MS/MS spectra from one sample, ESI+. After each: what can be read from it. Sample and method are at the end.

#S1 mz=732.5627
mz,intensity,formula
60.045,34,C2H6NO+
184.073,5,
245.227,7,C18H29+
262.253,29,C18H32N+
263.237,9,C18H31O+
272.259,10,C16H34NO2+
280.264,37,C18H34NO+
298.274,19,C18H36NO2+
314.270,4,C18H36NO3+
316.285,3,
516.479,4,
534.488,21,C34H64NO3+
552.499,100,C34H66NO4+
570.510,27,C34H68NO5+
ID: Likely formula C40H77NO10 ([M+H]+, ion C40H78NO10+). RT = 491 s

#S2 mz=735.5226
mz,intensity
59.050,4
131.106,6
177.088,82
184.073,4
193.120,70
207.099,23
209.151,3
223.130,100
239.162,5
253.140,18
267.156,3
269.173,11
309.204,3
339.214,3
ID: No annotation. RT = 492 s

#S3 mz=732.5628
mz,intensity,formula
60.045,35,C2H6NO+
95.086,4,
184.073,7,
245.226,7,C18H29+
262.253,29,C18H32N+
263.237,7,C18H31O+
272.258,10,C16H34NO2+
280.264,36,C18H34NO+
298.274,18,C18H36NO2+
314.268,4,
516.476,3,
534.489,22,C34H64NO3+
552.499,100,C34H66NO4+
570.510,25,C34H68NO5+
ID: Likely formula C40H77NO10 ([M+H]+, ion C40H78NO10+). Class: Sphingolipids. RT = 493 s

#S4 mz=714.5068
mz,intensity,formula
57.071,5,C4H9+
71.086,7,C5H11+
81.071,9,C6H9+
83.086,5,C6H11+
93.070,7,C7H9+
95.086,12,C7H11+
109.102,7,C8H13+
121.102,8,C9H13+
262.253,66,C18H32N+
272.259,5,C16H34NO2+
280.263,6,C18H34NO+
516.479,16,C34H62NO2+
534.489,8,C34H64NO3+
573.488,100,C37H65O4+
ID: phosphatidylethanolamine; PE 34:3; C39H72NO8P; [M+H]+. RT = 493 s

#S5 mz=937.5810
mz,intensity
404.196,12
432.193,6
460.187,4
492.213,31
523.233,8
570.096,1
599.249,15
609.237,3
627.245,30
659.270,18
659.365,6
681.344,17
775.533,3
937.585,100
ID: Unknown. RT = 494 s

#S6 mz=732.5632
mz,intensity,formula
60.045,31,C2H6NO+
119.086,4,
184.074,10,C9H12O4+•
245.226,6,C18H29+
262.253,28,C18H32N+
263.237,9,C18H31O+
272.258,10,C16H34NO2+
280.264,34,C18H34NO+
298.274,20,C18H36NO2+
316.284,4,C18H38NO3+
516.475,4,
534.489,22,C34H64NO3+
552.499,100,C34H66NO4+
570.510,32,C34H68NO5+
ID: Likely formula C40H77NO10 ([M+H]+, ion C40H78NO10+). RT = 495 s

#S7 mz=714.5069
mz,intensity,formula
57.071,7,C4H9+
67.055,5,C5H7+
71.086,6,C5H11+
81.070,9,C6H9+
83.086,5,C6H11+
93.070,5,C7H9+
95.086,11,C7H11+
109.101,7,C8H13+
121.101,7,C9H13+
239.236,6,
262.253,43,C18H32N+
516.477,8,C34H62NO2+
534.488,6,C34H64NO3+
573.488,100,C37H65O4+
ID: Level 3: PE 34:3 | C39H72NO8P | [M+H]+. RT = 495 s

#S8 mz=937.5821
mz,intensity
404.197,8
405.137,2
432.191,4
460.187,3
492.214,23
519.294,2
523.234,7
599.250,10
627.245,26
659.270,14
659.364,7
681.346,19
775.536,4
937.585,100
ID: Not annotated. RT = 495 s

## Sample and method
Organism: Euthamia graminifolia
MS platform: Orbitrap Fusion
Material: stem
Setting: botanical garden, adult live plants
Title: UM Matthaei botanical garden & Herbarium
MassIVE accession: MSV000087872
